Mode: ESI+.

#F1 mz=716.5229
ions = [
    (81.070, 41, "C6H9+"),
    (83.086, 15, "C6H11+"),
    (85.101, 13, "C6H13+"),
    (89.060, 14),
    (95.086, 43, "C7H11+"),
    (109.101, 22, "C8H13+"),
    (123.117, 12, "C9H15+"),
    (133.086, 15),
    (575.503, 100, "C37H67O4+"),
    (576.507, 50)
]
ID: Level 3: PE 34:2 | C39H74NO8P | [M+H]+. Observed at 5.6 min.

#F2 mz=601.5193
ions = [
    (79.054, 26, "C6H7+"),
    (81.070, 100, "C6H9+"),
    (83.086, 41, "C6H11+"),
    (93.070, 33, "C7H9+"),
    (95.086, 100, "C7H11+"),
    (97.101, 27, "C7H13+"),
    (109.101, 39, "C8H13+"),
    (121.101, 37, "C9H13+"),
    (135.117, 28, "C10H15+"),
    (601.521, 96, "C39H69O4+ precursor")
]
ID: Likely formula C39H70O5 ([M+H-H2O]+, ion C39H69O4+). Likely class: Glycerolipids. Observed at 6.4 min.

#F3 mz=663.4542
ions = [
    (327.078, 22, "C18H16O4P+"),
    (383.141, 37, "C22H24O4P+"),
    (439.203, 54, "C26H32O4P+"),
    (440.206, 17),
    (495.266, 100, "C30H40O4P+"),
    (496.269, 37),
    (551.328, 61, "C34H48O4P+"),
    (552.331, 27),
    (607.391, 36, "C38H56O4P+ (loss of C4H8)"),
    (608.394, 18)
]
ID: C42H63O4P, seen as [M+H]+. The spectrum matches Tris(2,4-di-tert-butylphenyl)phosphate, CC(C)(C)c1ccc(OP(=O)(Oc2ccc(C(C)(C)C)cc2C(C)(C)C)Oc2ccc(C(C)(C)C)cc2C(C)(C)C)c(C(C)(C)C)c1 (MSI level 2). Compound class: Organic acids and derivatives > Organic phosphoric acids and derivatives. Observed at 5.9 min.

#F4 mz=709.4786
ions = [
    (81.070, 16, "C6H9+"),
    (95.086, 14, "C7H11+"),
    (109.101, 8, "C8H13+"),
    (134.982, 100, "CH5NaO4P+"),
    (575.503, 14),
    (576.506, 7),
    (597.485, 60),
    (598.489, 29),
    (599.498, 11, "C37H68NaO4+"),
    (709.477, 21, "C38H71NaO8P+ precursor")
]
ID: Likely formula C38H71O8P ([M+Na]+, ion C38H71NaO8P+). Likely class: Glycerophospholipids. Observed at 6.3 min.
Possible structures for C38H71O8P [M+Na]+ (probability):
- 0.30 CCCCCC=CCC=CCCCCCCCC(=O)OC(COC(=O)CCCCCCCCCCCCCCC)COP(=O)(O)OC
- 0.05 CCCCCC=CCC=CCCCCCCCC(=O)OCC(COP(=O)(O)OC)OC(=O)CCCCCCCCCCCCCCC (in silico)
- 0.04 CCCCCCC=CCC=CCCCCCCCC(=O)OC(COC(=O)CCCCCCCCCCCCCC)COP(=O)(O)OC
- 0.03 CCCCCC=CCC=CCCCCCCCCCC(=O)OC(COC(=O)CCCCCCCCCCCCC)COP(=O)(O)OC
- 0.58 not listed

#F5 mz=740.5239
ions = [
    (81.070, 45, "C6H9+"),
    (93.070, 14, "C7H9+"),
    (95.086, 39, "C7H11+"),
    (109.101, 19, "C8H13+"),
    (121.101, 11, "C9H13+"),
    (123.117, 11, "C9H15+"),
    (306.279, 21, "C20H36NO+"),
    (599.504, 100, "C39H67O4+"),
    (600.507, 51),
    (601.514, 18)
]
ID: Level 3: PE 36:4 | C41H74NO8P | [M+H]+. Observed at 5.7 min.

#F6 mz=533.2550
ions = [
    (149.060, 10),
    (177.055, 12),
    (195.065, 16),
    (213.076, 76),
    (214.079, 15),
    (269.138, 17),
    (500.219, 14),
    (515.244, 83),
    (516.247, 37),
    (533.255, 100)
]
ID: No confident match or formula. Observed at 5.8 min.

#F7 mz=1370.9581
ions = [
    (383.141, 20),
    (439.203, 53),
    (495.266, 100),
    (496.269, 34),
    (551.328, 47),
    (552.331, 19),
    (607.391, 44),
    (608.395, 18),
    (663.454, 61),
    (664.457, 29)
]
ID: No confident match or formula. Observed at 5.9 min.

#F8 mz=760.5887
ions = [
    (81.070, 7, "C6H9+"),
    (86.096, 10, "C5H12N+"),
    (89.060, 8),
    (95.086, 8, "C7H11+"),
    (102.068, 9),
    (117.091, 9, "C6H13O2+"),
    (124.081, 9),
    (184.073, 100, "C5H15NO4P+"),
    (185.077, 18),
    (603.533, 13, "C39H71O4+")
]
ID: Lipid: PC 34:1 (C42H82NO8P, [M+H]+). Observed at 6.3 min.

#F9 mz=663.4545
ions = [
    (327.078, 29, "C18H16O4P+"),
    (383.141, 46, "C22H24O4P+"),
    (439.203, 67, "C26H32O4P+"),
    (440.207, 21),
    (495.266, 100, "C30H40O4P+"),
    (496.269, 39),
    (551.328, 44, "C34H48O4P+"),
    (552.331, 19),
    (607.391, 25, "C38H56O4P+ (loss of C4H8)"),
    (608.395, 13)
]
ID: [M+H]+, C42H63O4P, CC(C)(C)c1ccc(OP(=O)(Oc2ccc(C(C)(C)C)cc2C(C)(C)C)Oc2ccc(C(C)(C)C)cc2C(C)(C)C)c(C(C)(C)C)c1, Tris(2,4-di-tert-butylphenyl)phosphate [level 2]. Observed at 5.8 min.

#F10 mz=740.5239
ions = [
    (81.070, 51, "C6H9+"),
    (93.070, 16, "C7H9+"),
    (95.086, 43, "C7H11+"),
    (109.101, 22, "C8H13+"),
    (121.101, 12, "C9H13+"),
    (123.117, 14, "C9H15+"),
    (306.278, 17, "C20H36NO+"),
    (599.503, 100, "C39H67O4+"),
    (600.507, 53),
    (601.515, 15)
]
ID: Level 3: PE 36:4 | C41H74NO8P | [M+H]+. Observed at 5.6 min.

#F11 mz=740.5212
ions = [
    (81.070, 50, "C6H9+"),
    (89.060, 28),
    (93.070, 16, "C7H9+"),
    (95.086, 47, "C7H11+"),
    (109.101, 21, "C8H13+"),
    (123.117, 18, "C9H15+"),
    (306.278, 29, "C20H36NO+"),
    (599.503, 100, "C39H67O4+"),
    (600.507, 53),
    (601.514, 18)
]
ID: [M+H]+ of PE 36:4, C41H74NO8P (rule-based lipid annotation). Observed at 5.9 min.

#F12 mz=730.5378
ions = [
    (81.070, 51, "C6H9+"),
    (83.086, 17, "C6H11+"),
    (95.086, 48, "C7H11+"),
    (109.101, 27, "C8H13+"),
    (169.026, 24, "C4H10O5P+"),
    (575.504, 100, "C37H67O4+"),
    (576.507, 18),
    (601.518, 100, "C39H69O4+"),
    (602.522, 54),
    (603.531, 25)
]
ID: Ion formula C40H77NO8P+; adduct and structure open. Observed at 6.2 min.

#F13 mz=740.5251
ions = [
    (81.070, 46, "C6H9+"),
    (93.070, 13, "C7H9+"),
    (95.086, 42, "C7H11+"),
    (109.101, 24, "C8H13+"),
    (123.117, 15, "C9H15+"),
    (263.236, 14, "C18H31O+"),
    (306.278, 24, "C20H36NO+"),
    (599.503, 100, "C39H67O4+"),
    (600.507, 56),
    (601.516, 17)
]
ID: [M+H]+ of PE 36:4, C41H74NO8P (rule-based lipid annotation). Observed at 5.8 min.

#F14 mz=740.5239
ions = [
    (81.070, 48, "C6H9+"),
    (93.070, 17, "C7H9+"),
    (95.086, 40, "C7H11+"),
    (109.101, 22, "C8H13+"),
    (123.117, 15, "C9H15+"),
    (306.278, 21, "C20H36NO+"),
    (599.504, 100, "C39H67O4+"),
    (600.507, 52),
    (601.514, 17),
    (663.494, 19, "C36H72O8P+ (loss of C5H3N)")
]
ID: Level 3: PE 36:4 | C41H74NO8P | [M+H]+. Observed at 6.1 min.

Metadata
Sample origin: Zea mays
Mass spectrometer: Q-Exactive
Preparation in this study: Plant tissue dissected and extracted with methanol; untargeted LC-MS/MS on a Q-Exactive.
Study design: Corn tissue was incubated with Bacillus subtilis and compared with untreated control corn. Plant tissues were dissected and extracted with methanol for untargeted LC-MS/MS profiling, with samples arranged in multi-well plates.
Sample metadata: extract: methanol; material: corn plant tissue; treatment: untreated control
Data set: Corn-Bacillus Interaction V
Accession: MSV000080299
